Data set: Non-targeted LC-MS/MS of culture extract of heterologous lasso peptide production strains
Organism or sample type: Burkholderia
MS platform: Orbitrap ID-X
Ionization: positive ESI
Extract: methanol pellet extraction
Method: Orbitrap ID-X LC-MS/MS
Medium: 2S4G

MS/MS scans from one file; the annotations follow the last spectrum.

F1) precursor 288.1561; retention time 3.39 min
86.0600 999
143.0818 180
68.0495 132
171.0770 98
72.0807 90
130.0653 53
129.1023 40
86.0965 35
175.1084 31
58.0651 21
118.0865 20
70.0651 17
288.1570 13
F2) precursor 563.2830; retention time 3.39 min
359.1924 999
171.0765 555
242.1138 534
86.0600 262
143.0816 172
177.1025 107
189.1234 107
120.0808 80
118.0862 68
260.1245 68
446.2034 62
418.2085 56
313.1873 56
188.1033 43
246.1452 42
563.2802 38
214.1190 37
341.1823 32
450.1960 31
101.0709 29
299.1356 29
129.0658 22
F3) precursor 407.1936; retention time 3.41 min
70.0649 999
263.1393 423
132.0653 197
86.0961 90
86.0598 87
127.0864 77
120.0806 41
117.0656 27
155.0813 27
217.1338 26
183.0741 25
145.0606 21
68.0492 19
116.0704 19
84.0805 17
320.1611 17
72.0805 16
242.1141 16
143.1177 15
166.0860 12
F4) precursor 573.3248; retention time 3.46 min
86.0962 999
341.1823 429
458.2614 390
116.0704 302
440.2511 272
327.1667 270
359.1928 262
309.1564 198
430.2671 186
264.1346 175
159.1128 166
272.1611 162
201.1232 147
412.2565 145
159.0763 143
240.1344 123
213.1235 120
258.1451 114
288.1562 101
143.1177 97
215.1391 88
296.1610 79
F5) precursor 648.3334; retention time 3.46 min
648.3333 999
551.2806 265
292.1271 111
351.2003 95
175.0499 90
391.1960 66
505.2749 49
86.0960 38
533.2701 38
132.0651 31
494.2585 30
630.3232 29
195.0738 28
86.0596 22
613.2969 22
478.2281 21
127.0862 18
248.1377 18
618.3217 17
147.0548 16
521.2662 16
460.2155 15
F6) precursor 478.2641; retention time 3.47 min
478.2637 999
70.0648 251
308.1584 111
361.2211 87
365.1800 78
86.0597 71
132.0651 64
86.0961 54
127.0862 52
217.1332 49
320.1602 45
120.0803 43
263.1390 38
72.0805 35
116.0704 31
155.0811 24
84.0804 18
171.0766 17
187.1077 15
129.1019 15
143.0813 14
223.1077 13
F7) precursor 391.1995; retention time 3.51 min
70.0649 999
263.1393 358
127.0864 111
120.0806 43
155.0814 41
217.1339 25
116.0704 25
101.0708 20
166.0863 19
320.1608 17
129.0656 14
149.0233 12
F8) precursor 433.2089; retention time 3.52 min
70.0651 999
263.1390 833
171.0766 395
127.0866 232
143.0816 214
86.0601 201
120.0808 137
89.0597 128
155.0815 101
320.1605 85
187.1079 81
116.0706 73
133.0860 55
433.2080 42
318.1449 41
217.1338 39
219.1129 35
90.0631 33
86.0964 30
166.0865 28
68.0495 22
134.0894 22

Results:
F1 (288.1561): The ion is C12H22N3O5+. Class: Carboxylic acids and derivatives.
Assigned peaks: m/z 288.1570 precursor; m/z 171.0770 C7H11N2O3+; m/z 143.0818 C6H11N2O2+; m/z 130.0653 C9H8N+; m/z 129.1023 C6H13N2O+; m/z 86.0600 C4H8NO+; m/z 72.0807 C4H10N+; m/z 68.0495 C4H6N+
F2 (563.2830): Likely formula C26H38N6O8 ([M+H]+, ion C26H39N6O8+). Estimated probability 0.99.
Chance of each structure for C26H38N6O8 [M+H]+: CC(NC(=O)CNC(=O)C1CC(O)CN1C(=O)C(Cc1ccccc1)NC(=O)CN)C(=O)NC(C(=O)O)C(C)C (in silico) (0.13); other (0.87)
Assigned peaks: m/z 563.2802 precursor; m/z 446.2034 C21H28N5O6+; m/z 418.2085 C20H28N5O5+; m/z 359.1924 C15H27N4O6+; m/z 313.1873 C14H25N4O4+; m/z 260.1245 C10H18N3O5+; m/z 246.1452 C10H20N3O4+; m/z 242.1138 C10H16N3O4+; m/z 189.1234 C8H17N2O3+; m/z 188.1033 C7H14N3O3+; m/z 177.1025 C10H13N2O+; m/z 171.0765 C7H11N2O3+; m/z 143.0816 C6H11N2O2+; m/z 120.0808 C8H10N+; m/z 118.0862 C5H12NO2+; m/z 86.0600 C4H8NO+
F3 (407.1936): Likely formula C19H26N4O6 ([M+H]+, ion C19H27N4O6+). Estimated probability 0.97.
Chance of each structure for C19H26N4O6 [M+H]+: NC(CO)C(=O)NCC(=O)N1CCCC1C(=O)NC(Cc1ccccc1)C(=O)O (in silico) (0.15); other (0.85)
Assigned peaks: m/z 263.1393 C14H19N2O3+; m/z 132.0653 C5H10NO3+; m/z 127.0864 C6H11N2O+; m/z 120.0806 C8H10N+; m/z 86.0961 C5H12N+; m/z 86.0598 C4H8NO+; m/z 70.0649 C4H8N+
F4 (573.3248): Likely formula C25H44N6O9 ([M+H]+, ion C25H45N6O9+).
Assigned peaks: m/z 458.2614 C20H36N5O7+; m/z 440.2511 C20H34N5O6+; m/z 430.2671 C19H36N5O6+; m/z 412.2565 C19H34N5O5+; m/z 359.1928 C15H27N4O6+; m/z 341.1823 C15H25N4O5+; m/z 327.1667 C14H23N4O5+; m/z 309.1564 C14H21N4O4+; m/z 296.1610 C14H22N3O4+; m/z 288.1562 C12H22N3O5+; m/z 272.1611 C12H22N3O4+; m/z 264.1346 C13H18N3O3+; m/z 258.1451 C11H20N3O4+; m/z 240.1344 C11H18N3O3+; m/z 215.1391 C10H19N2O3+; m/z 213.1235 C10H17N2O3+; m/z 201.1232 C9H17N2O3+; m/z 159.1128 C7H15N2O2+; m/z 159.0763 C6H11N2O3+; m/z 143.1177 C7H15N2O+; m/z 116.0704 C5H10NO2+; m/z 86.0962 C5H12N+
F5 (648.3334): Likely formula C28H47N7O9 ([M+Na]+, ion C28H47N7NaO9+). Class: Polypeptides. Estimated probability 0.93.
Assigned peaks: m/z 648.3333 precursor; m/z 630.3232 C28H45N7NaO8+ (H2O lost); m/z 618.3217 C27H45N7NaO8+ (CH2O lost); m/z 505.2749 C22H38N6NaO6+; m/z 248.1377 C11H19N3NaO2+; m/z 195.0738 C7H12N2NaO3+; m/z 175.0499 C9H7N2O2+; m/z 147.0548 C8H7N2O+; m/z 132.0651 C5H10NO3+; m/z 127.0862 C6H11N2O+; m/z 86.0960 C5H12N+; m/z 86.0596 C4H8NO+
F6 (478.2641): Likely formula C21H37N5O6 ([M+Na]+, ion C21H37N5NaO6+). Class: Polypeptides. Another ion of the same compound would help confirm this. Estimated probability 0.93.
Assigned peaks: m/z 478.2637 precursor; m/z 365.1800 C15H26N4NaO5+; m/z 361.2211 C17H30N4NaO3+; m/z 320.1602 C16H22N3O4+; m/z 308.1584 C13H23N3NaO4+; m/z 263.1390 C14H19N2O3+; m/z 223.1077 C11H15N2O3+; m/z 217.1332 C13H17N2O+; m/z 187.1077 C8H15N2O3+; m/z 171.0766 C7H11N2O3+; m/z 155.0811 C7H11N2O2+; m/z 143.0813 C6H11N2O2+; m/z 132.0651 C5H10NO3+; m/z 129.1019 C6H13N2O+; m/z 127.0862 C6H11N2O+; m/z 120.0803 C8H10N+; m/z 116.0704 C5H10NO2+; m/z 86.0961 C5H12N+; m/z 86.0597 C4H8NO+; m/z 84.0804 C5H10N+; m/z 72.0805 C4H10N+; m/z 70.0648 C4H8N+
F7 (391.1995): Likely formula C19H26N4O5 ([M+H]+, ion C19H27N4O5+).
Chance of each structure for C19H26N4O5 [M+H]+: CC(N)C(=O)NCC(=O)N1CCCC1C(=O)NC(Cc1ccccc1)C(=O)O (in silico) (0.20); other (0.80)
Assigned peaks: m/z 263.1393 C14H19N2O3+; m/z 155.0814 C7H11N2O2+; m/z 127.0864 C6H11N2O+; m/z 120.0806 C8H10N+; m/z 70.0649 C4H8N+
F8 (433.2089): Likely formula C21H28N4O6 ([M+H]+, ion C21H29N4O6+). Estimated probability 0.99.
Chance of each structure for C21H28N4O6 [M+H]+: O=C(O)C(Cc1ccccc1)NC(=O)C1CCCN1C(=O)CNC(=O)C1CC(O)CN1 (in silico) (0.11); other (0.89)
Assigned peaks: m/z 433.2080 precursor; m/z 320.1605 C16H22N3O4+; m/z 318.1449 C16H20N3O4+; m/z 263.1390 C14H19N2O3+; m/z 187.1079 C8H15N2O3+; m/z 171.0766 C7H11N2O3+; m/z 155.0815 C7H11N2O2+; m/z 143.0816 C6H11N2O2+; m/z 127.0866 C6H11N2O+; m/z 120.0808 C8H10N+; m/z 116.0706 C5H10NO2+; m/z 86.0601 C4H8NO+; m/z 70.0651 C4H8N+
